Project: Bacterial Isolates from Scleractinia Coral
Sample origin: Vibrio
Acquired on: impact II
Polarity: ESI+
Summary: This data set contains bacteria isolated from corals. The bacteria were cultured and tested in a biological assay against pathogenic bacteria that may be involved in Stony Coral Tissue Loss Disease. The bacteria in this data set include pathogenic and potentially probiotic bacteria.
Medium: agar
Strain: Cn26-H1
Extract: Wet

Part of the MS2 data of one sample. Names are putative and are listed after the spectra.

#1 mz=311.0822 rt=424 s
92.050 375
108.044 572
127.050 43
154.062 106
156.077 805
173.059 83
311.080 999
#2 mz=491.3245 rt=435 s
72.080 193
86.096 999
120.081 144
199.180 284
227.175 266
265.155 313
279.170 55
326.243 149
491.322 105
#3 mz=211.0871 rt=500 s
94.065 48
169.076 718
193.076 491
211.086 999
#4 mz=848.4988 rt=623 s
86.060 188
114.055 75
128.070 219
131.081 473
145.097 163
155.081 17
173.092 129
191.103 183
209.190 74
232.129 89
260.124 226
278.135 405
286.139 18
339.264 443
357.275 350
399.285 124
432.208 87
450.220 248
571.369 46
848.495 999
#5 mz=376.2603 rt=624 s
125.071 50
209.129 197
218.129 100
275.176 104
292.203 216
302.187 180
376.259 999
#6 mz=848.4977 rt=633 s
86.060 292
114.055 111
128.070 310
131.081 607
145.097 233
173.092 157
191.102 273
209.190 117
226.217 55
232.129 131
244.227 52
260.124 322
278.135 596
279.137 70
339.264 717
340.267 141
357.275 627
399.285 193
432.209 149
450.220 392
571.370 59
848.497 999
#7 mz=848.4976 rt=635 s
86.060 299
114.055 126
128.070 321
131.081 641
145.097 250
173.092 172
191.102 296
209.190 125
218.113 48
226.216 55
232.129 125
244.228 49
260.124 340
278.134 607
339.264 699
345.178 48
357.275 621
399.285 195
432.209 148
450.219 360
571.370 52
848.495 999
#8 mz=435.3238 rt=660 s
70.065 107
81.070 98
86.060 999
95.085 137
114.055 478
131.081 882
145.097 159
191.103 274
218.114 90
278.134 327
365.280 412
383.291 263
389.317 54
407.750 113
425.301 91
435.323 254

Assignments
1 (311.0822): Sulfadimethoxine, C12H14N4O4S, [M+H]+, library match (level 2). SMILES COc1cc(NS(=O)(=O)c2ccc(N)cc2)nc(OC)n1.
Fragment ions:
m/z 311.080 C12H15N4O4S+ (precursor)
m/z 173.059 C9H7N3O+•
m/z 156.077 C6H10N3O2+
m/z 154.062 C6H8N3O2+
m/z 127.050 C5H7N2O2+
m/z 108.044 C6H6NO+
m/z 92.050 C6H6N+
2 (491.3245): C26H43N4O5+; most likely C26H42N4O5 as [M+H]+. No structure assigned. Class: Polypeptides.
Fragment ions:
m/z 491.322 C26H43N4O5+ (precursor)
m/z 326.243 C17H32N3O3+
m/z 279.170 C15H23N2O3+
m/z 265.155 C14H21N2O3+
m/z 227.175 C12H23N2O2+
m/z 199.180 C11H23N2O+
m/z 120.081 C8H10N+
m/z 86.096 C5H12N+
m/z 72.080 C4H10N+
Chance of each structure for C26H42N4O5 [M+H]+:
CC(C)CC(N)C(=O)NC(CC(C)C)C(=O)NC(C(=O)NC(Cc1ccccc1)C(=O)O)C(C)C 13%
CCC(C)C(NC(=O)C(N)CC(C)C)C(=O)NC(C(=O)NC(Cc1ccccc1)C(=O)O)C(C)C (in silico) 3%
not listed 84%
3 (211.0871): C13H11N2O+; most likely C13H10N2O as [M+H]+. No structure assigned.
Fragment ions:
m/z 211.086 C13H11N2O+ (precursor)
m/z 193.076 C13H9N2+
m/z 169.076 C11H9N2+
Chance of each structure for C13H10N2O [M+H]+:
1-acetyl beta carboline, CC(=O)c1nccc2c1[nH]c1ccccc12 37%
N-(1-cyanonaphthalen-2-yl)acetamide, CC(=O)Nc1ccc2ccccc2c1C#N 7%
not listed 56%
4 (848.4988): C38H70N7O14+; most likely C38H69N7O14 as [M+H]+. No structure assigned.
Fragment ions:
m/z 848.495 C38H70N7O14+ (precursor)
m/z 339.264 C19H35N2O3+
m/z 278.135 C10H20N3O6+
m/z 260.124 C10H18N3O5+
m/z 232.129 C9H18N3O4+
m/z 209.190 C14H25O+
m/z 191.103 C7H15N2O4+
m/z 173.092 C7H13N2O3+
m/z 145.097 C6H13N2O2+
m/z 131.081 C5H11N2O2+
m/z 128.070 C6H10NO2+
m/z 114.055 C5H8NO2+
m/z 86.060 C4H8NO+
Chance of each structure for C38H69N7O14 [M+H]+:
CCCCCCCCCCCC(O)CC(=O)NC(CCCN(O)C(C)=O)C(=O)NC(CCCN(O)C(C)=O)C(=O)NC(CO)C(=O)NC(CCCN(O)C(C)=O)C(=O)O (in silico) 20%
not listed 80%
5 (376.2603): The ion is C21H34N3O3+. Class: Benzene and substituted derivatives.
Fragment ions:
m/z 376.259 C21H34N3O3+ (precursor)
m/z 302.187 C17H24N3O2+
m/z 292.203 C16H26N3O2+
m/z 275.176 C16H23N2O2+
m/z 218.129 C12H16N3O+
m/z 209.129 C11H17N2O2+
m/z 125.071 C6H9N2O+
6 (848.4977): C38H70N7O14+; most likely C38H69N7O14 as [M+H]+. No structure assigned.
Fragment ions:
m/z 848.497 C38H70N7O14+ (precursor)
m/z 339.264 C19H35N2O3+
m/z 278.135 C10H20N3O6+
m/z 260.124 C10H18N3O5+
m/z 244.227 C14H30NO2+
m/z 232.129 C9H18N3O4+
m/z 226.217 C14H28NO+
m/z 209.190 C14H25O+
m/z 191.102 C7H15N2O4+
m/z 173.092 C7H13N2O3+
m/z 145.097 C6H13N2O2+
m/z 131.081 C5H11N2O2+
m/z 128.070 C6H10NO2+
m/z 114.055 C5H8NO2+
m/z 86.060 C4H8NO+
Chance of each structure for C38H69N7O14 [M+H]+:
CCCCCCCCCCCC(O)CC(=O)NC(CCCN(O)C(C)=O)C(=O)NC(CCCN(O)C(C)=O)C(=O)NC(CO)C(=O)NC(CCCN(O)C(C)=O)C(=O)O (in silico) 20%
not listed 80%
7 (848.4976): C38H70N7O14+; most likely C38H69N7O14 as [M+H]+. No structure assigned.
Fragment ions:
m/z 848.495 C38H70N7O14+ (precursor)
m/z 345.178 C14H25N4O6+
m/z 339.264 C19H35N2O3+
m/z 278.134 C10H20N3O6+
m/z 260.124 C10H18N3O5+
m/z 244.228 C14H30NO2+
m/z 232.129 C9H18N3O4+
m/z 226.216 C14H28NO+
m/z 218.113 C8H16N3O4+
m/z 209.190 C14H25O+
m/z 191.102 C7H15N2O4+
m/z 173.092 C7H13N2O3+
m/z 145.097 C6H13N2O2+
m/z 131.081 C5H11N2O2+
m/z 128.070 C6H10NO2+
m/z 114.055 C5H8NO2+
m/z 86.060 C4H8NO+
Chance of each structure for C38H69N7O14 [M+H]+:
CCCCCCCCCCCC(O)CC(=O)NC(CCCN(O)C(C)=O)C(=O)NC(CCCN(O)C(C)=O)C(=O)NC(CO)C(=O)NC(CCCN(O)C(C)=O)C(=O)O (in silico) 20%
not listed 80%
8 (435.3238): Formula only (level 4): C25H42N2O4, [M+H]+.
Fragment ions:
m/z 435.323 C25H43N2O4+ (precursor)
m/z 389.317 C24H41N2O2+
m/z 383.291 C21H39N2O4+
m/z 365.280 C21H37N2O3+
m/z 191.103 C7H15N2O4+
m/z 145.097 C6H13N2O2+
m/z 131.081 C5H11N2O2+
m/z 114.055 C5H8NO2+
m/z 95.085 C7H11+
m/z 86.060 C4H8NO+
m/z 81.070 C6H9+
m/z 70.065 C4H8N+
